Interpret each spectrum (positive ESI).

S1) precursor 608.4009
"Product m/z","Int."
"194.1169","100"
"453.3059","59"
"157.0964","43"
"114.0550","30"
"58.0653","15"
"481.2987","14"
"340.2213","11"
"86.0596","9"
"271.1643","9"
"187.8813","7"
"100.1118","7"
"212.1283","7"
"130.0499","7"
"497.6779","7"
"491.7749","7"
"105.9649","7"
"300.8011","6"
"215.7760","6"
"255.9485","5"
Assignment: C31H54N5O7+; most likely C31H53N5O7 as [M+H]+. No structure assigned. Class: Peptidomimetics. Elutes at 6.7 min.
Peak assignments: 58.0653 C3H8N+ | 86.0596 C4H8NO+ | 100.1118 C6H14N+ | 114.0550 C5H8NO2+ | 130.0499 C5H8NO3+ | 157.0964 C7H13N2O2+ | 194.1169 C11H16NO2+ | 212.1283 C11H18NO3+ | 271.1643 C13H23N2O4+ | 340.2213 C17H30N3O4+ | 453.3059 C23H41N4O5+

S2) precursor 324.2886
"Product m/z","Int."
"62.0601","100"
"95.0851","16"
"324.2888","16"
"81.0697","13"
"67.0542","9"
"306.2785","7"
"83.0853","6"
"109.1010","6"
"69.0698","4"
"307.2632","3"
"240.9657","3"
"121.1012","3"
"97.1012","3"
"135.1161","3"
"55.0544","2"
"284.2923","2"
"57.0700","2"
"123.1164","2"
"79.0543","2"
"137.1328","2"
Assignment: [M+H]+ of NAE 18:2, C20H37NO2. Elutes at 6.7 min.
Peak assignments: 62.0601 C2H8NO+ | 67.0542 C5H7+ | 81.0697 C6H9+ | 83.0853 C6H11+ | 95.0851 C7H11+ | 109.1010 C8H13+ | 306.2785 C20H36NO+ | 324.2888 C20H38NO2+ (precursor)

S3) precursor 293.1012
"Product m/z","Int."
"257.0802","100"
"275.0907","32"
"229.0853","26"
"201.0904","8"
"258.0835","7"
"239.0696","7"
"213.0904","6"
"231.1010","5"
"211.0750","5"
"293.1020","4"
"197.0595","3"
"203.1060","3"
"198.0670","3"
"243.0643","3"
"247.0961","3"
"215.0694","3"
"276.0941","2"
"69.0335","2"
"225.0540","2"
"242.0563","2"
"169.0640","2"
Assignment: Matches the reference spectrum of Altenuene. Formula C15H16O6, ion [M+H]+, structure COc1cc(O)c2c(c1)C1=CC(O)C(O)CC1(C)OC2=O. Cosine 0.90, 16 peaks. Elutes at 6.8 min.
Peak assignments: 69.0335 C4H5O+ | 169.0640 C12H9O+ | 197.0595 C13H9O2+ | 201.0904 C13H13O2+ | 203.1060 C13H15O2+ | 211.0750 C14H11O2+ | 213.0904 C14H13O2+ | 215.0694 C13H11O3+ | 225.0540 C14H9O3+ | 229.0853 C14H13O3+ | 231.1010 C14H15O3+ | 239.0696 C15H11O3+ | 257.0802 C15H13O4+ | 275.0907 C15H15O5+ | 293.1020 C15H17O6+ (precursor)

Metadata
MS platform: Q Exactive
Sample: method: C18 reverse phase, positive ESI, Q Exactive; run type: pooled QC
Project: Chemical and Genetic Fungal Diversity
Repository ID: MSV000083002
